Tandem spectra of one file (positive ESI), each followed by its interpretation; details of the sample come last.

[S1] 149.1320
[41.039,26%][C3H5+]  [43.055,15%]  [65.039,89%][C5H5+ (loss of C6H12)]  [69.070,37%][C5H9+ (loss of C6H8)]  [77.038,27%][C6H5+ (loss of C5H12)]  [79.054,97%][C6H7+ (loss of C5H10)]  [81.070,31%][C6H9+ (loss of C5H8)]  [91.054,100%][C7H7+ (loss of C4H10)]  [93.034,42%]  [93.070,59%][C7H9+ (loss of C4H8)]  [97.931,23%]  [103.054,18%]  [105.069,19%][C8H9+ (loss of C3H8)]  [107.086,53%][C8H11+ (loss of C3H6)]  [119.085,38%][C9H11+ (loss of C2H6)]  [121.028,47%]  [121.059,15%]  [133.099,26%]
-> Ion formula C11H17+; adduct and structure open. Estimated probability 0.92.

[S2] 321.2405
[81.069,46%][C6H9+]  [95.085,49%][C7H11+]  [99.044,27%]  [105.069,20%]  [107.085,26%][C8H11+]  [109.099,17%]  [121.101,38%][C9H13+]  [133.101,18%][C10H13+]  [135.115,19%]  [147.114,17%]  [149.131,21%][C11H17+]  [151.112,16%][C10H15O+]  [161.133,19%][C12H17+]  [173.133,22%][C13H17+]  [189.160,18%]  [191.178,100%][C14H23+]  [229.193,28%]  [303.230,36%][C20H31O2+ (loss of H2O)]
-> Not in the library, but it fragments like Sclareolide (CC1(C)CCCC2(C)C1CCC1(C)OC(=O)CC12) offset by +70.0419 = +C4H6O. So [M+H]+ of C20H32O3. The link is tentative.

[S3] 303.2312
[55.055,30%][C4H7+]  [69.071,41%][C5H9+]  [81.070,97%][C6H9+]  [95.085,54%][C7H11+]  [97.100,33%][C7H13+]  [105.071,35%][C8H9+]  [119.085,58%][C9H11+]  [121.099,43%]  [123.116,30%][C9H15+]  [128.051,34%]  [133.100,51%][C10H13+]  [135.116,28%][C10H15+]  [147.115,100%][C11H15+]  [159.116,50%][C12H15+]  [173.131,29%][C13H17+]  [229.194,53%][C17H25+ (loss of C3H6O2)]  [267.207,27%]  [303.230,56%][precursor]
-> Ion formula C20H31O2+; adduct and structure open. Estimated probability 1.00. Co-elutes with S2, which gives this ion as a fragment: possibly formed in the source.

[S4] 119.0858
[41.039,26%][C3H5+ (loss of C6H6)]  [44.050,8%]  [58.065,4%]  [59.070,7%]  [60.077,5%]  [62.982,22%]  [65.039,23%][C5H5+ (loss of C4H6)]  [67.055,5%][C5H7+ (loss of C4H4)]  [74.934,7%]  [77.039,18%][C6H5+ (loss of C3H6)]  [79.053,8%][C6H7+ (loss of C3H4)]  [90.902,6%]  [91.054,100%][C7H7+ (loss of C2H4)]  [103.054,18%][C8H7+ (loss of CH4)]  [104.062,19%][C8H8+•]  [115.053,7%]  [117.069,10%]  [119.088,26%]
-> Ion formula C9H11+; adduct and structure open. Estimated probability 1.00.

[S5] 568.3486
[339.267,13%][C24H35O+]  [356.293,100%][C24H38NO+]  [357.297,10%]  [374.305,12%][C24H40NO2+]  [532.324,6%][C30H46NO7+ (loss of 2 H2O)]
-> Likely formula C30H49NO9 ([M+H]+, ion C30H50NO9+). Likely class: Steroids and steroid derivatives. Estimated probability 0.94.
Possible structures for C30H49NO9 [M+H]+ (probability): CC(CCC(N)=O)C1CCC2C3CCC4CC(OC5OC(C(=O)O)C(O)C(O)C5O)CCC4(C)C3CC(O)C12C (in silico) 0.20 | not listed 0.80

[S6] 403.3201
[95.085,11%][C7H11+]  [107.085,7%][C8H11+]  [113.095,9%][C7H13O+]  [129.090,15%][C7H13O2+]  [145.101,10%][C11H13+]  [159.116,11%][C12H15+]  [175.146,9%]  [201.163,9%][C15H21+]  [213.163,9%][C16H21+]  [227.177,12%]  [239.177,8%]  [241.193,10%]  [253.192,20%]  [349.287,11%][C26H37+ (loss of 3 H2O)]  [367.298,20%][C26H39O+ (loss of 2 H2O)]  [385.308,100%][C26H41O2+ (loss of H2O)]  [386.310,8%]  [403.318,8%][precursor]
-> Ion formula C26H43O3+; adduct and structure open. Likely class: Steroids and steroid derivatives. Estimated probability 1.00.

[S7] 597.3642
[104.106,5%]  [129.090,10%][C7H13O2+]  [253.194,6%][C19H25+]  [323.271,9%][C24H35+]  [349.286,16%]  [367.297,25%][C26H39O+]  [368.302,5%]  [385.308,100%][C26H41O2+]  [386.313,14%]  [403.322,6%][C26H43O3+]  [525.317,6%][C32H45O6+ (loss of H8O4)]  [543.329,32%][C32H47O7+ (loss of 3 H2O)]  [544.331,7%]  [561.340,29%][C32H49O8+ (loss of 2 H2O)]  [562.341,8%]
-> Ion formula C32H53O10+; adduct and structure open. Likely class: Steroids and steroid derivatives. Estimated probability 0.99.

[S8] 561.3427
[104.107,8%]  [129.091,32%][C7H13O2+]  [135.116,8%][C10H15+]  [145.099,8%]  [159.028,9%][C6H7O5+]  [215.175,9%]  [227.179,9%][C17H23+]  [253.195,12%][C19H25+]  [323.274,10%][C24H35+]  [349.288,34%][C26H37+]  [350.292,8%]  [367.296,61%][C26H39O+]  [385.309,100%][C26H41O2+]  [386.310,11%]  [525.321,9%][C32H45O6+ (loss of 2 H2O)]  [543.328,54%][C32H47O7+ (loss of H2O)]  [544.332,9%]  [561.338,15%][precursor]
-> Ion formula C32H49O8+; adduct and structure open. Estimated probability 0.91.

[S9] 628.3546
[57.071,6%][C4H9+]  [71.086,5%][C5H11+]  [83.085,10%][C6H11+]  [97.101,10%][C7H13+]  [111.117,13%][C8H15+]  [125.132,8%][C9H17+]  [141.018,12%][C6H5O4+]  [241.251,23%][C16H33O+]  [259.262,100%][C16H35O2+]  [260.265,5%]  [417.283,10%][C22H41O7+]
-> Likely formula C28H50O14 ([M+NH4]+, ion C28H54NO14+). Likely class: Fatty Acyls. Estimated probability 0.96.

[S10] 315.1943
[43.018,60%][C2H3O+]  [69.070,71%][C5H9+]  [81.069,42%][C6H9+]  [95.085,51%][C7H11+]  [105.070,37%][C8H9+]  [107.086,33%]  [109.102,57%][C8H13+]  [119.049,48%][C8H7O+]  [133.100,40%][C10H13+]  [135.114,33%]  [137.096,100%][C9H13O+]  [159.079,69%][C11H11O+]  [171.115,29%]  [175.112,31%]  [227.107,44%][C15H15O2+ (loss of C5H12O)]  [241.121,55%][C16H17O2+ (loss of C4H10O)]  [279.172,42%][C20H23O+ (loss of 2 H2O)]  [297.180,30%]
-> C20H26O3, [M+H]+: 4-Oxoretinoic acid or an isomer (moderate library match). CC1(C)CCC(=O)C(C)=C1C=CC(C)=CC=CC(C)=CC(=O)O.

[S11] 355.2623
[81.070,53%][C6H9+]  [93.070,24%][C7H9+]  [95.085,15%][C7H11+]  [107.086,16%][C8H11+]  [109.102,19%][C8H13+]  [119.084,20%][C9H11+]  [131.085,12%][C10H11+]  [135.116,13%][C10H15+]  [145.099,27%]  [159.117,24%][C12H15+]  [161.132,18%][C12H17+]  [173.130,12%]  [199.148,20%][C15H19+]  [207.135,12%]  [213.162,17%][C16H21+]  [221.150,12%]  [247.169,13%][C16H23O2+]  [355.262,100%][precursor]
-> Ion formula C24H35O2+; adduct and structure open. Likely class: Steroids and steroid derivatives. Estimated probability 0.92.

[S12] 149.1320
[43.054,17%][C3H7+]  [55.055,21%][C4H7+ (loss of C7H10)]  [57.070,8%][C4H9+ (loss of C7H8)]  [65.038,36%][C5H5+ (loss of C6H12)]  [67.056,11%]  [69.070,16%][C5H9+ (loss of C6H8)]  [77.038,31%][C6H5+ (loss of C5H12)]  [79.055,50%][C6H7+ (loss of C5H10)]  [91.054,70%][C7H7+ (loss of C4H10)]  [93.032,10%]  [93.070,47%][C7H9+ (loss of C4H8)]  [105.070,100%][C8H9+ (loss of C3H8)]  [107.085,14%][C8H11+ (loss of C3H6)]  [115.053,12%]  [119.086,36%][C9H11+ (loss of C2H6)]  [121.028,9%]  [121.100,29%][C9H13+ (loss of C2H4)]  [133.101,18%][C10H13+ (loss of CH4)]
-> Ion formula C11H17+; adduct and structure open. Estimated probability 1.00.

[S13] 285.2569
[67.055,32%][C5H7+]  [81.070,56%][C6H9+]  [83.085,35%][C6H11+]  [95.085,93%][C7H11+]  [97.100,27%][C7H13+]  [105.070,44%][C8H9+]  [107.086,26%][C8H11+]  [109.101,100%][C8H13+]  [121.100,46%][C9H13+]  [123.117,38%][C9H15+]  [149.131,38%]  [161.133,48%]  [175.147,78%][C13H19+]  [189.162,44%][C14H21+ (loss of C7H12)]  [203.180,83%][C15H23+ (loss of C6H10)]  [229.193,27%][C17H25+ (loss of C4H8)]  [238.110,40%]  [285.256,84%][precursor]
-> Ion formula C21H33+; adduct and structure open. Likely class: Steroids and steroid derivatives. Estimated probability 1.00.
Possible structures (probability): pregnanediol, CC(O)C1CCC2C3CCC4CC(O)CCC4(C)C3CCC12C as [M+H-2H2O]+ 0.44 | 5alpha-pregnene-3beta-ol, C=CC1CCC2C3CCC4CC(O)CCC4(C)C3CCC12C as [M+H-H2O]+ 0.04 | not listed 0.52

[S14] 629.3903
[81.072,5%]  [143.106,17%][C8H15O2+]  [253.195,7%][C19H25+]  [323.271,5%][C24H35+]  [363.301,7%]  [381.314,37%]  [382.317,6%]  [399.324,100%][C27H43O2+]  [400.329,11%]  [417.334,33%][C27H45O3+]  [435.345,10%][C27H47O4+]  [453.290,8%]  [453.354,5%][C27H49O5+]  [529.206,10%]  [539.332,4%][C33H47O6+ (loss of H10O5)]  [557.338,6%]  [575.346,4%]
-> Likely formula C33H56O11 ([M+H]+, ion C33H57O11+). Likely class: Steroids and steroid derivatives. Estimated probability 0.93.

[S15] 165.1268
[41.039,43%][C3H5+]  [43.018,46%][C2H3O+]  [43.056,10%]  [55.017,9%][C3H3O+]  [55.054,17%][C4H7+]  [57.070,62%][C4H9+]  [67.055,13%][C5H7+ (loss of C6H10O)]  [79.054,32%][C6H7+ (loss of C5H10O)]  [81.069,19%][C6H9+ (loss of C5H8O)]  [85.066,13%]  [95.049,60%][C6H7O+ (loss of C5H10)]  [95.086,15%][C7H11+ (loss of C4H6O)]  [102.947,8%]  [108.056,16%][C7H8O+•]  [109.064,100%][C7H9O+ (loss of C4H8)]  [119.087,8%]  [137.097,10%][C9H13O+ (loss of C2H4)]  [165.126,23%][precursor]
-> Ion formula C11H17O+; adduct and structure open. Estimated probability 0.99.

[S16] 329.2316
[43.018,7%][C2H3O+]  [55.018,12%][C3H3O+]  [69.070,9%][C5H9+]  [81.070,7%][C6H9+]  [83.085,8%][C6H11+]  [95.049,16%][C6H7O+]  [98.984,10%]  [107.086,8%][C8H11+]  [109.065,8%][C7H9O+]  [133.100,7%][C10H13+]  [137.060,14%][C8H9O2+]  [155.070,100%][C8H11O3+]  [175.148,7%][C13H19+]  [251.199,11%][C16H27O2+ (loss of C2H6O3)]  [275.199,7%][C18H27O2+ (loss of 3 H2O)]  [277.215,9%]  [293.212,6%][C18H29O3+ (loss of 2 H2O)]  [295.223,9%]
-> Ion formula C18H33O5+; adduct and structure open. Estimated probability 0.93.

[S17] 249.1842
[55.054,26%][C4H7+]  [57.070,23%][C4H9+]  [67.054,27%][C5H7+]  [69.070,19%][C5H9+]  [71.084,21%][C5H11+]  [79.055,36%][C6H7+]  [81.068,18%][C6H9+]  [93.070,92%][C7H9+]  [95.086,47%][C7H11+]  [105.069,27%][C8H9+]  [107.083,30%]  [121.101,100%][C9H13+]  [133.063,18%][C9H9O+]  [133.100,16%][C10H13+]  [135.116,51%][C10H15+]  [147.116,17%][C11H15+]  [161.092,20%]  [165.087,15%]
-> Ion formula C16H25O2+; adduct and structure open. Estimated probability 1.00.

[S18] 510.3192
[46.065,1%][C2H8N+]  [57.069,1%][C4H9+]  [60.081,3%][C3H10N+]  [80.052,1%]  [86.096,8%][C5H12N+]  [97.100,2%]  [104.107,26%][C5H14NO+]  [124.999,1%][C2H6O4P+]  [181.025,1%][C5H10O5P+]  [184.072,3%][C5H15NO4P+]  [240.097,5%]  [241.100,2%]  [281.247,3%][C18H33O2+]  [288.206,2%]  [309.242,1%][C19H33O3+]  [433.230,2%]  [492.301,2%]  [510.317,100%][precursor]
-> Likely formula C24H48NO8P ([M+H]+, ion C24H49NO8P+). Likely class: Glycerophospholipids. Estimated probability 0.83.

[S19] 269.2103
[43.018,9%][C2H3O+]  [43.055,80%][C3H7+]  [55.055,14%][C4H7+]  [56.049,8%]  [67.055,22%][C5H7+]  [71.086,100%][C5H11+]  [81.070,27%][C6H9+]  [83.049,8%][C5H7O+]  [83.085,19%][C6H11+]  [91.052,11%]  [93.069,25%][C7H9+]  [95.085,13%][C7H11+]  [99.081,38%][C6H11O+]  [107.087,12%]  [119.086,25%][C9H11+]  [135.117,15%][C10H15+]  [137.097,24%][C9H13O+]  [153.127,10%][C10H17O+]
-> Ion formula C16H29O3+; adduct and structure open. Estimated probability 0.99.

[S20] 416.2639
[57.071,8%][C4H9+]  [67.055,12%][C5H7+]  [69.071,14%][C5H9+]  [71.087,8%][C5H11+]  [76.040,25%]  [81.070,100%][C6H9+]  [93.070,17%][C7H9+]  [95.086,40%][C7H11+]  [107.086,15%][C8H11+]  [109.101,41%][C8H13+]  [121.101,69%][C9H13+]  [123.117,10%][C9H15+]  [135.117,26%][C10H15+]  [137.133,15%][C10H17+]  [141.017,8%][C6H5O4+]  [149.132,43%][C11H17+]  [205.192,7%]  [399.323,13%]
-> Ion formula C21H38NO7+; adduct and structure open. Estimated probability 0.98.

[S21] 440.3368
[60.081,14%][C3H10N+]  [67.053,5%][C5H7+]  [69.069,3%][C5H9+]  [81.070,7%][C6H9+]  [83.087,3%][C6H11+]  [85.029,68%][C4H5O2+]  [95.089,6%]  [97.102,4%][C7H13+]  [109.102,3%][C8H13+]  [123.117,5%][C9H15+]  [135.114,3%]  [137.133,5%][C10H17+]  [144.100,4%][C7H14NO2+]  [145.048,9%]  [149.133,5%][C11H17+]  [177.126,3%][C12H17O+]  [219.210,4%][C16H27+]  [440.335,100%][precursor]
-> CAR 18:2;O, C25H45NO5, [M+H]+; acylcarnitine by its class-specific fragments. The places of the oxygens and of any double bond are not determined.

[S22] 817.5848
[355.262,63%][C24H35O2+]  [356.264,5%]  [373.272,100%][C24H37O3+]  [374.276,11%]  [391.283,4%][C24H39O4+]  [799.569,5%][C48H79O9+ (loss of H2O)]  [817.579,10%][precursor]
-> Ion formula C48H81O10+; adduct and structure open. Likely class: Steroids and steroid derivatives. Estimated probability 1.00.
Possible structures for C24H40O5 [2M+H]+ (probability): cholic acid, CC(CCC(=O)O)C1CCC2C3C(O)CC4CC(O)CCC4(C)C3CC(O)C12C 0.30 | not listed 0.70

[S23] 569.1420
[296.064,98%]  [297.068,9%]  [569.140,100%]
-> Not annotated.

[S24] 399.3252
[81.071,22%][C6H9+]  [101.060,15%][C5H9O2+]  [105.070,12%][C8H9+]  [109.102,23%][C8H13+]  [133.101,17%][C10H13+]  [145.098,21%]  [147.115,21%]  [157.102,11%]  [171.118,19%]  [185.131,12%][C14H17+]  [201.161,11%]  [253.190,18%]  [255.209,11%][C19H27+]  [335.252,13%]  [363.301,14%][C27H39+ (loss of 2 H2O)]  [381.312,100%][C27H41O+ (loss of H2O)]  [382.315,25%]  [399.325,15%][precursor]
-> Ion formula C27H43O2+; adduct and structure open. Likely class: Steroids and steroid derivatives. Estimated probability 0.99.
Possible structures (probability): Calcitriol, C=C1C(=CC=C2CCCC3(C)C2CCC3C(C)CCCC(C)(C)O)CC(O)CC1O as [M+H-H2O]+ 0.25 | Secalciferol, C=C1CCC(O)CC1=CC=C1CCCC2(C)C1CCC2C(C)CCC(O)C(C)(C)O as [M+H-H2O]+ 0.15 | 9,10-seco-5,7,10(19),22-cholestatetraene-1,3-diol, C=C1C(=CC=C2CCCC3(C)C2CCC3C(C)C=CCC(C)C)CC(O)CC1O as [M+H]+ 0.07 | Tacalcitol, C=C1C(=CC=C2CCCC3(C)C2CCC3C(C)CCC(O)C(C)C)CC(O)CC1O as [M+H-H2O]+ 0.05 | not listed 0.48

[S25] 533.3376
[98.984,100%][H4O4P+]  [155.046,47%][C4H12O4P+]  [211.108,40%][C8H20O4P+]  [267.170,29%][C12H28O4P+]
-> Ion formula C24H55O8P2+; adduct and structure open. Likely class: Organic phosphoric acids and derivatives. Estimated probability 0.93.
Possible structures for C12H27O4P [2M+H]+ (probability): Tributyl phosphate, CCCCOP(=O)(OCCCC)OCCCC 0.30 | not listed 0.70

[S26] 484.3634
[57.034,2%][C3H5O+]  [60.081,6%][C3H10N+]  [69.069,3%][C5H9+]  [74.097,2%][C4H12N+]  [81.069,5%][C6H9+]  [85.029,19%][C4H5O2+]  [97.065,5%][C6H9O+]  [113.060,2%][C6H9O2+]  [121.101,7%][C9H13+]  [135.117,6%][C10H15+]  [144.099,2%]  [161.132,3%][C12H17+]  [209.152,3%][C13H21O2+]  [305.246,16%][C20H33O2+]  [317.108,2%]  [389.267,4%][C24H37O4+ (loss of C3H13NO2)]  [407.279,3%][C24H39O5+ (loss of C3H11NO)]  [484.361,100%][precursor]
-> Lipid: CAR 20:2;O2 (C27H49NO6, [M+H]+). Only the carbons, unsaturation and extra oxygens of the chain are known.

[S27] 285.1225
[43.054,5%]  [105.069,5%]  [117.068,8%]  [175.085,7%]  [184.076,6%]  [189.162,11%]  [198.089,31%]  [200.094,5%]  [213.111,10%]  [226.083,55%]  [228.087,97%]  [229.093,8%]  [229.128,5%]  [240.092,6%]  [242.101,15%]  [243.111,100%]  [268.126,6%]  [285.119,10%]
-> No annotation.

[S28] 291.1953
[57.071,11%]  [61.029,13%][C2H5O2+]  [67.055,31%][C5H7+]  [71.086,12%][C5H11+]  [79.054,15%][C6H7+]  [81.070,18%][C6H9+]  [93.069,21%][C7H9+]  [95.084,17%]  [105.069,13%][C8H9+]  [107.085,24%][C8H11+]  [109.101,11%][C8H13+]  [111.080,11%][C7H11O+]  [147.113,10%]  [151.111,14%][C10H15O+]  [157.099,10%]  [165.091,80%][C10H13O2+]  [213.166,11%]  [219.173,100%][C15H23O+ (loss of C3H4O2)]
-> Ion formula C18H27O3+; adduct and structure open. Estimated probability 0.99.

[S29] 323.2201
[43.054,36%][C3H7+]  [55.055,39%][C4H7+]  [67.055,67%][C5H7+]  [69.070,100%][C5H9+]  [71.086,30%][C5H11+]  [81.071,33%]  [83.086,33%][C6H11+]  [87.043,36%][C4H7O2+]  [93.070,56%][C7H9+]  [95.086,79%][C7H11+]  [107.086,81%][C8H11+]  [109.100,31%]  [119.085,36%][C9H11+]  [133.101,48%][C10H13+]  [145.099,38%]  [179.102,32%]  [195.174,40%][C13H23O+]  [323.217,34%][precursor]
-> Tentative composition C19H31O4+. Estimated probability 0.55.

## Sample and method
Organism or sample type: Homo sapiens
Instrument: 6545 Q-TOF LC/MS
Title: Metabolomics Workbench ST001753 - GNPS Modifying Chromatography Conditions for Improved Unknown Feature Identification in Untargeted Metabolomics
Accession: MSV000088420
